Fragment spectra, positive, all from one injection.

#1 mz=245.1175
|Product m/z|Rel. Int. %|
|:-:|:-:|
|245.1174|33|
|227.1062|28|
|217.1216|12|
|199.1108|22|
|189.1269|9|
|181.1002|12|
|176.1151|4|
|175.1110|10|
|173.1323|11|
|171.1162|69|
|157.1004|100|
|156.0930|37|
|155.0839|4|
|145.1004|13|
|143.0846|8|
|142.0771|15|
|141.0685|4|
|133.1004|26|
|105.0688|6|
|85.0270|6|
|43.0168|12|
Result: Composition C15H17O3+; not identified further. Retention 3.0 min.
Peak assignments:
43.0168 = C2H3O+
85.0270 = C4H5O2+
105.0688 = C8H9+
133.1004 = C10H13+
141.0685 = C11H9+
142.0771 = C11H10+•
143.0846 = C11H11+
145.1004 = C11H13+
155.0839 = C12H11+ (loss of C3H6O3)
156.0930 = C12H12+•
157.1004 = C12H13+ (loss of C3H4O3)
171.1162 = C13H15+ (loss of C2H2O3)
173.1323 = C13H17+ (loss of C2O3)
175.1110 = C12H15O+ (loss of C3H2O2)
181.1002 = C14H13+ (loss of CH2O2 + H2O)
189.1269 = C13H17O+ (loss of C2O2)
199.1108 = C14H15O+ (loss of CH2O2)
217.1216 = C14H17O2+ (loss of CO)
227.1062 = C15H15O2+ (loss of H2O)
245.1174 = C15H17O3+ precursor

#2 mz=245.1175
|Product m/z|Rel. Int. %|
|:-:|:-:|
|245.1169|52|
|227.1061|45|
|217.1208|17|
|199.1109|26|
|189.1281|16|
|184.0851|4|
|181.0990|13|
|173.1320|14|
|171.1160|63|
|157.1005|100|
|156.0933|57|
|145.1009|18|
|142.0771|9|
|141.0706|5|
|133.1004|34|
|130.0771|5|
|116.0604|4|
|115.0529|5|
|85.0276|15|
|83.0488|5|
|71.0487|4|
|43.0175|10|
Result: Composition C15H17O3+; not identified further. Retention 3.1 min.
Peak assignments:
43.0175 = C2H3O+
71.0487 = C4H7O+
83.0488 = C5H7O+
85.0276 = C4H5O2+
115.0529 = C9H7+
133.1004 = C10H13+
145.1009 = C11H13+
156.0933 = C12H12+•
157.1005 = C12H13+ (loss of C3H4O3)
171.1160 = C13H15+ (loss of C2H2O3)
173.1320 = C13H17+ (loss of C2O3)
181.0990 = C14H13+ (loss of CH2O2 + H2O)
199.1109 = C14H15O+ (loss of CH2O2)
217.1208 = C14H17O2+ (loss of CO)
227.1061 = C15H15O2+ (loss of H2O)
245.1169 = C15H17O3+ precursor

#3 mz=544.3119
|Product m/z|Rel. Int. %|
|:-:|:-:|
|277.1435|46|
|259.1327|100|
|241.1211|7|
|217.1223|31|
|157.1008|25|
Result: Likely formula C27H42O10 ([M+NH4]+, ion C27H46NO10+). Retention 3.0 min.
Peak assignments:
157.1008 = C12H13+
217.1223 = C14H17O2+
241.1211 = C16H17O2+
259.1327 = C16H19O3+
277.1435 = C16H21O4+

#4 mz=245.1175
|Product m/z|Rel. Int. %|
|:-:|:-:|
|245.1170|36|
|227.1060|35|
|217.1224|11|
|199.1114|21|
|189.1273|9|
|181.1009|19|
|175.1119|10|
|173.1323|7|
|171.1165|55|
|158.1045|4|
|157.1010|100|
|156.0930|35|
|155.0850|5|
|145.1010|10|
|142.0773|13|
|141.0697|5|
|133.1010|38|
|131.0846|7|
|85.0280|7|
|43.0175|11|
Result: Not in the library, but it fragments like 3-hydroxy-3,5a,9-trimethyl-3a,4,5,9b-tetrahydrobenzo[g][1]benzofuran-2,8-dione (CC1=C2C3OC(=O)C(C)(O)C3CCC2(C)C=CC1=O) offset by -18.0106 = -H2O. Ion formula C15H17O3+. The link is tentative. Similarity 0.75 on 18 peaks. Retention 3.0 min.
Peak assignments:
131.0846 = C10H11+
141.0697 = C11H9+
142.0773 = C11H10+•
145.1010 = C11H13+
155.0850 = C12H11+ (loss of C3H6O3)
156.0930 = C12H12+•
157.1010 = C12H13+ (loss of C3H4O3)
171.1165 = C13H15+ (loss of C2H2O3)
175.1119 = C12H15O+ (loss of C3H2O2)
181.1009 = C14H13+ (loss of CH2O2 + H2O)
189.1273 = C13H17O+ (loss of C2O2)
199.1114 = C14H15O+ (loss of CH2O2)
217.1224 = C14H17O2+ (loss of CO)
227.1060 = C15H15O2+ (loss of H2O)
245.1170 = C15H17O3+ precursor

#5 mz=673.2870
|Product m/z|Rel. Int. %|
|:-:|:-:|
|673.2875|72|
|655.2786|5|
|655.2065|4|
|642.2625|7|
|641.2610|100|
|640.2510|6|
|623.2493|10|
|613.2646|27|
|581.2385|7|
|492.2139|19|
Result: Likely formula C36H40N4O9 ([M+H]+, ion C36H41N4O9+). Likely class: Tetrapyrroles and derivatives. Retention 3.3 min.
Peak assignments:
581.2385 = C33H33N4O6+ (loss of C3H8O3)
613.2646 = C34H37N4O7+ (loss of C2H4O2)
623.2493 = C35H35N4O7+ (loss of CH6O2)
641.2610 = C35H37N4O8+ (loss of CH4O)
673.2875 = C36H41N4O9+ precursor

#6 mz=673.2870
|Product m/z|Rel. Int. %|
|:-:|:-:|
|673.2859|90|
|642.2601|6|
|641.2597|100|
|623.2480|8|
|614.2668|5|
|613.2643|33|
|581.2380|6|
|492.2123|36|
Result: Likely formula C36H40N4O9 ([M+H]+, ion C36H41N4O9+). Likely class: Tetrapyrroles and derivatives. Retention 3.3 min.
Peak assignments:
581.2380 = C33H33N4O6+ (loss of C3H8O3)
613.2643 = C34H37N4O7+ (loss of C2H4O2)
623.2480 = C35H35N4O7+ (loss of CH6O2)
641.2597 = C35H37N4O8+ (loss of CH4O)
673.2859 = C36H41N4O9+ precursor

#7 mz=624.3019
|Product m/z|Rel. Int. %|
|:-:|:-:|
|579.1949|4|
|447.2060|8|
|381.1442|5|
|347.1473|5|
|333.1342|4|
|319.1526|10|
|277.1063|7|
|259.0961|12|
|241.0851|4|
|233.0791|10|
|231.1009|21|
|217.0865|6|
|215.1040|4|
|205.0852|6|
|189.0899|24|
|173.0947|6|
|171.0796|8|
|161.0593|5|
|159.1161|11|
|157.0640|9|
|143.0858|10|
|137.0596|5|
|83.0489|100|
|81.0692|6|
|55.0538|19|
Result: Likely formula C31H42O12 ([M+NH4]+, ion C31H46NO12+). Retention 3.1 min.
Peak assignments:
55.0538 = C4H7+
81.0692 = C6H9+
83.0489 = C5H7O+
137.0596 = C8H9O2+
143.0858 = C11H11+
157.0640 = C11H9O+
159.1161 = C12H15+
161.0593 = C10H9O2+
171.0796 = C12H11O+
173.0947 = C12H13O+
189.0899 = C12H13O2+
205.0852 = C12H13O3+
217.0865 = C13H13O3+
231.1009 = C14H15O3+
233.0791 = C13H13O4+
241.0851 = C15H13O3+
259.0961 = C15H15O4+
277.1063 = C15H17O5+
319.1526 = C18H23O5+
347.1473 = C19H23O6+

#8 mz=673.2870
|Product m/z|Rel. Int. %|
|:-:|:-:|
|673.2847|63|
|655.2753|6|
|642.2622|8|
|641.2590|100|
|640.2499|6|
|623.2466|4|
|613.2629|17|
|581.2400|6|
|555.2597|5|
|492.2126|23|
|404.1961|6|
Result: Likely formula C36H40N4O9 ([M+H]+, ion C36H41N4O9+). Likely class: Tetrapyrroles and derivatives. Retention 3.3 min.
Peak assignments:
404.1961 = C24H26N3O3+
581.2400 = C33H33N4O6+ (loss of C3H8O3)
613.2629 = C34H37N4O7+ (loss of C2H4O2)
623.2466 = C35H35N4O7+ (loss of CH6O2)
641.2590 = C35H37N4O8+ (loss of CH4O)
655.2753 = C36H39N4O8+ (loss of H2O)
673.2847 = C36H41N4O9+ precursor

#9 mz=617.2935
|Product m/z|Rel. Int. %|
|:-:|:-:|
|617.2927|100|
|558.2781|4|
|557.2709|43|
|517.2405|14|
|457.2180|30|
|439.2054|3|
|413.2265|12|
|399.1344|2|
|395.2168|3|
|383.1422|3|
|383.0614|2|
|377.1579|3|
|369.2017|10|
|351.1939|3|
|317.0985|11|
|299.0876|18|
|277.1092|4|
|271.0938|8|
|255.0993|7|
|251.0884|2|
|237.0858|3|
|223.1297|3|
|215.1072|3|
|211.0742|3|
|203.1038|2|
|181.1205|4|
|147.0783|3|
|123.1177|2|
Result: Likely formula C31H46O11 ([M+Na]+, ion C31H46NaO11+). Likely class: Carboxylic acids and derivatives. Retention 3.7 min.
Peak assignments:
147.0783 = C8H12NaO+
181.1205 = C11H17O2+
203.1038 = C11H16NaO2+
211.0742 = C14H11O2+
215.1072 = C14H15O2+
223.1297 = C11H20NaO3+
251.0884 = C11H16NaO5+
299.0876 = C15H16NaO5+
369.2017 = C21H30NaO4+
383.0614 = C16H15O11+
383.1422 = C20H24NaO6+
395.2168 = C23H32NaO4+
413.2265 = C23H34NaO5+
439.2054 = C24H32NaO6+
557.2709 = C29H42NaO9+ (loss of C2H4O2)
617.2927 = C31H46NaO11+ precursor
Possible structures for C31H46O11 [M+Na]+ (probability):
6% CC=C(C)C(=O)OC1C(C)=C2C(C1OC(=O)CCCCC(C)CC)C(C)(OC(C)=O)CC(O)C1(O)C2OC(=O)C1(C)O (in silico)
5% CCC(C)CCCCC(=O)OC1C(O)C(C)=C2C1C(C)(OC(C)=O)CC(OC(=O)C=C(C)C)C1(O)C2OC(=O)C1(C)O (in silico)
89% not listed

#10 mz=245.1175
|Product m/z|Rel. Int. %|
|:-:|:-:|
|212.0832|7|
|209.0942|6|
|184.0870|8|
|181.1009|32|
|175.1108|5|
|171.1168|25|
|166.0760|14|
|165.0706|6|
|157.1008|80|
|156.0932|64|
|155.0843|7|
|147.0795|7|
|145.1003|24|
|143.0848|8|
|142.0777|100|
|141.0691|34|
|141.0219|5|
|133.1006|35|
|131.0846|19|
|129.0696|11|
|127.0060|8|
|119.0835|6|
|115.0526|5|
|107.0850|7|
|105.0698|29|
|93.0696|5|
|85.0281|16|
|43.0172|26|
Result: Composition C15H17O3+; not identified further. Retention 3.1 min.
Peak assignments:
43.0172 = C2H3O+
85.0281 = C4H5O2+
93.0696 = C7H9+
105.0698 = C8H9+
107.0850 = C8H11+
115.0526 = C9H7+
129.0696 = C10H9+
131.0846 = C10H11+
133.1006 = C10H13+
141.0691 = C11H9+
142.0777 = C11H10+•
143.0848 = C11H11+
145.1003 = C11H13+
147.0795 = C10H11O+ (loss of C5H6O2)
155.0843 = C12H11+ (loss of C3H6O3)
156.0932 = C12H12+•
157.1008 = C12H13+ (loss of C3H4O3)
166.0760 = C13H10+•
171.1168 = C13H15+ (loss of C2H2O3)
175.1108 = C12H15O+ (loss of C3H2O2)
181.1009 = C14H13+ (loss of CH2O2 + H2O)
209.0942 = C15H13O+ (loss of 2 H2O)

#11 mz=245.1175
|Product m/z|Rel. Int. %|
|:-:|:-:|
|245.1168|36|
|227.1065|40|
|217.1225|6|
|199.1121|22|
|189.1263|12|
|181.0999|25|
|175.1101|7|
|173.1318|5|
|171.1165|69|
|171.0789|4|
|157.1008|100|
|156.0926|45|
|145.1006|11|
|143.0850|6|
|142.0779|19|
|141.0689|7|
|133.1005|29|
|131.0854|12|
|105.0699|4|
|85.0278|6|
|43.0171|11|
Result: Composition C15H17O3+; not identified further. Retention 2.9 min.
Peak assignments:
43.0171 = C2H3O+
85.0278 = C4H5O2+
105.0699 = C8H9+
131.0854 = C10H11+
133.1005 = C10H13+
141.0689 = C11H9+
142.0779 = C11H10+•
143.0850 = C11H11+
145.1006 = C11H13+
156.0926 = C12H12+•
157.1008 = C12H13+ (loss of C3H4O3)
171.0789 = C12H11O+ (loss of C3H6O2)
171.1165 = C13H15+ (loss of C2H2O3)
173.1318 = C13H17+ (loss of C2O3)
175.1101 = C12H15O+ (loss of C3H2O2)
181.0999 = C14H13+ (loss of CH2O2 + H2O)
189.1263 = C13H17O+ (loss of C2O2)
199.1121 = C14H15O+ (loss of CH2O2)
217.1225 = C14H17O2+ (loss of CO)
227.1065 = C15H15O2+ (loss of H2O)
245.1168 = C15H17O3+ precursor

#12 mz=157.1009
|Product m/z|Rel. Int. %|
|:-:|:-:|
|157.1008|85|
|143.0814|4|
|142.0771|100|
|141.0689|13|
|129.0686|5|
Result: Composition C12H13+; not identified further. Retention 2.8 min.
Peak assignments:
129.0686 = C10H9+ (loss of C2H4)
141.0689 = C11H9+ (loss of CH4)
142.0771 = C11H10+•
157.1008 = C12H13+ precursor

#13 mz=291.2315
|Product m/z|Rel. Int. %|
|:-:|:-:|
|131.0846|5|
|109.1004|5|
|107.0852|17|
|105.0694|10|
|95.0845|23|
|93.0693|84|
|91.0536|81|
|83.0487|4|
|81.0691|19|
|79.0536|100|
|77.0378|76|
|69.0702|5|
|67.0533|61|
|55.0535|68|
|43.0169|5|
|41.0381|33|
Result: Likely formula C19H30O2 ([M+H]+, ion C19H31O2+). Retention 3.7 min.
Peak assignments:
41.0381 = C3H5+
43.0169 = C2H3O+
55.0535 = C4H7+
67.0533 = C5H7+
69.0702 = C5H9+
77.0378 = C6H5+
79.0536 = C6H7+
81.0691 = C6H9+
83.0487 = C5H7O+
91.0536 = C7H7+
93.0693 = C7H9+
95.0845 = C7H11+
105.0694 = C8H9+
107.0852 = C8H11+
109.1004 = C8H13+
131.0846 = C10H11+

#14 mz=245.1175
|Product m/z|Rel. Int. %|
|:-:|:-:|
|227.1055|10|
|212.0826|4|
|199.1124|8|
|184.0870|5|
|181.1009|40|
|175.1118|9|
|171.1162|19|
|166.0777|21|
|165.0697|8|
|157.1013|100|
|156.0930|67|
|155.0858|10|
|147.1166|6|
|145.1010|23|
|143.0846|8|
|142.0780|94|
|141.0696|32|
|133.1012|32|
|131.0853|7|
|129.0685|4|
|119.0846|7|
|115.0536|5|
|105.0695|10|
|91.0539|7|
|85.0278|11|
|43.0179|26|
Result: Level 3: related to the [M+H]+ ion of Pterosin A, Cc1cc2c(c(C)c1CCO)C(=O)C(C)(CO)C2, with -H4 (-4.0313 Da). Formula C15H16O3, [M+H]+. The formula is firmer than the structure. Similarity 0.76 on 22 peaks. Retention 2.8 min.
Peak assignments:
91.0539 = C7H7+
105.0695 = C8H9+
115.0536 = C9H7+
119.0846 = C9H11+
129.0685 = C10H9+
131.0853 = C10H11+
133.1012 = C10H13+
141.0696 = C11H9+
142.0780 = C11H10+•
143.0846 = C11H11+
145.1010 = C11H13+
155.0858 = C12H11+ (loss of C3H6O3)
156.0930 = C12H12+•
157.1013 = C12H13+ (loss of C3H4O3)
165.0697 = C13H9+ (loss of C2H8O3)
166.0777 = C13H10+•
171.1162 = C13H15+ (loss of C2H2O3)
181.1009 = C14H13+ (loss of CH2O2 + H2O)
199.1124 = C14H15O+ (loss of CH2O2)

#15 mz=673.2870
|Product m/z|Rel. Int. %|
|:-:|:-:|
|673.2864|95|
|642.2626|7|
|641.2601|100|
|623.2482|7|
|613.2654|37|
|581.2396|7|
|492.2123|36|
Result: Likely formula C36H40N4O9 ([M+H]+, ion C36H41N4O9+). Likely class: Tetrapyrroles and derivatives. Retention 3.4 min.
Peak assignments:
581.2396 = C33H33N4O6+ (loss of C3H8O3)
613.2654 = C34H37N4O7+ (loss of C2H4O2)
623.2482 = C35H35N4O7+ (loss of CH6O2)
641.2601 = C35H37N4O8+ (loss of CH4O)
673.2864 = C36H41N4O9+ precursor

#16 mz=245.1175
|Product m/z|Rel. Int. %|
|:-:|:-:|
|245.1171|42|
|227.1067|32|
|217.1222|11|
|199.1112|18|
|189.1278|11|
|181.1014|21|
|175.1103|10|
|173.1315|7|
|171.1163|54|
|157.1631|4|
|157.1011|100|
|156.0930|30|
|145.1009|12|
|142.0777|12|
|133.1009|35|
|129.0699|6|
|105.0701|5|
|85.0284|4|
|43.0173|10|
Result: Composition C15H17O3+; not identified further. Retention 3.0 min.
Peak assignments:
43.0173 = C2H3O+
85.0284 = C4H5O2+
105.0701 = C8H9+
129.0699 = C10H9+
133.1009 = C10H13+
142.0777 = C11H10+•
145.1009 = C11H13+
156.0930 = C12H12+•
157.1011 = C12H13+ (loss of C3H4O3)
171.1163 = C13H15+ (loss of C2H2O3)
173.1315 = C13H17+ (loss of C2O3)
175.1103 = C12H15O+ (loss of C3H2O2)
181.1014 = C14H13+ (loss of CH2O2 + H2O)
189.1278 = C13H17O+ (loss of C2O2)
199.1112 = C14H15O+ (loss of CH2O2)
217.1222 = C14H17O2+ (loss of CO)
227.1067 = C15H15O2+ (loss of H2O)
245.1171 = C15H17O3+ precursor

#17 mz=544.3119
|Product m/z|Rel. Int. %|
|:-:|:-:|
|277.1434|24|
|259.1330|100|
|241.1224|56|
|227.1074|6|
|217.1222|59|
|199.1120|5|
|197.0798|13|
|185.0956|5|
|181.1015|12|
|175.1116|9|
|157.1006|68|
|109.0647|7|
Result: Likely formula C27H42O10 ([M+NH4]+, ion C27H46NO10+). Retention 3.0 min.
Peak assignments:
109.0647 = C7H9O+
157.1006 = C12H13+
175.1116 = C12H15O+
181.1015 = C14H13+
185.0956 = C13H13O+
197.0798 = C10H13O4+
199.1120 = C14H15O+
217.1222 = C14H17O2+
227.1074 = C15H15O2+
241.1224 = C16H17O2+
259.1330 = C16H19O3+
277.1434 = C16H21O4+

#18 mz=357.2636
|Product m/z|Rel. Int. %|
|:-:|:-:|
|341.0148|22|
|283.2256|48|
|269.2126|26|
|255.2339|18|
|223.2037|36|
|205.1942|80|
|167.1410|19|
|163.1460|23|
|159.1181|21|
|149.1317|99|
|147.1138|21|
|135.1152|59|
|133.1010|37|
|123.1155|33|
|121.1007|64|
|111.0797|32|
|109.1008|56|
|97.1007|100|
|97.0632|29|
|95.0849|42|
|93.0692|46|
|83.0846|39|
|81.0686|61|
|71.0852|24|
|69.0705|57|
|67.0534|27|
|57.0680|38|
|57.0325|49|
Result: Composition C20H37O5+; not identified further. Retention 2.9 min.
Peak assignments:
57.0325 = C3H5O+
67.0534 = C5H7+
69.0705 = C5H9+
71.0852 = C5H11+
81.0686 = C6H9+
83.0846 = C6H11+
93.0692 = C7H9+
95.0849 = C7H11+
97.0632 = C6H9O+
97.1007 = C7H13+
109.1008 = C8H13+
111.0797 = C7H11O+
121.1007 = C9H13+
123.1155 = C9H15+
133.1010 = C10H13+
135.1152 = C10H15+
149.1317 = C11H17+
205.1942 = C15H25+
223.2037 = C15H27O+
283.2256 = C17H31O3+ (loss of C3H6O2)

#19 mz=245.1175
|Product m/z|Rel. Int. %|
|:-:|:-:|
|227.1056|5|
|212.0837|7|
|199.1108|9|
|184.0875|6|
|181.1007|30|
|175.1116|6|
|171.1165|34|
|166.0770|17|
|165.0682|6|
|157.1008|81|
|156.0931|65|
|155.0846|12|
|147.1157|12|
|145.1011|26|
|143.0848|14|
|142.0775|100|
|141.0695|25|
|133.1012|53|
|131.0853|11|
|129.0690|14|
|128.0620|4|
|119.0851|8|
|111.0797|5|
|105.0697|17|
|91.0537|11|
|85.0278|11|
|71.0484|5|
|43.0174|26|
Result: Composition C15H17O3+; not identified further. Retention 3.0 min.
Peak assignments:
43.0174 = C2H3O+
71.0484 = C4H7O+
85.0278 = C4H5O2+
91.0537 = C7H7+
105.0697 = C8H9+
111.0797 = C7H11O+
119.0851 = C9H11+
129.0690 = C10H9+
131.0853 = C10H11+
133.1012 = C10H13+
141.0695 = C11H9+
142.0775 = C11H10+•
143.0848 = C11H11+
145.1011 = C11H13+
147.1157 = C11H15+ (loss of C4H2O3)
155.0846 = C12H11+ (loss of C3H6O3)
156.0931 = C12H12+•
157.1008 = C12H13+ (loss of C3H4O3)
165.0682 = C13H9+ (loss of C2H8O3)
166.0770 = C13H10+•
171.1165 = C13H15+ (loss of C2H2O3)
175.1116 = C12H15O+ (loss of C3H2O2)
181.1007 = C14H13+ (loss of CH2O2 + H2O)
199.1108 = C14H15O+ (loss of CH2O2)
227.1056 = C15H15O2+ (loss of H2O)

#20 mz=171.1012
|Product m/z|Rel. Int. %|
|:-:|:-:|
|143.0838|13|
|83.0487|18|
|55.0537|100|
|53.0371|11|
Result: Composition C9H15O3+; not identified further. May be an in-source fragment. Retention 3.4 min.
Peak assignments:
55.0537 = C4H7+
83.0487 = C5H7O+ (loss of C4H8O2)

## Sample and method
Organism or sample type: Thapsia garganica
Preparation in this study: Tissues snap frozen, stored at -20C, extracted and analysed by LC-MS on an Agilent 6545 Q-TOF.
Project: Thapsia Chemical Defense
Tags: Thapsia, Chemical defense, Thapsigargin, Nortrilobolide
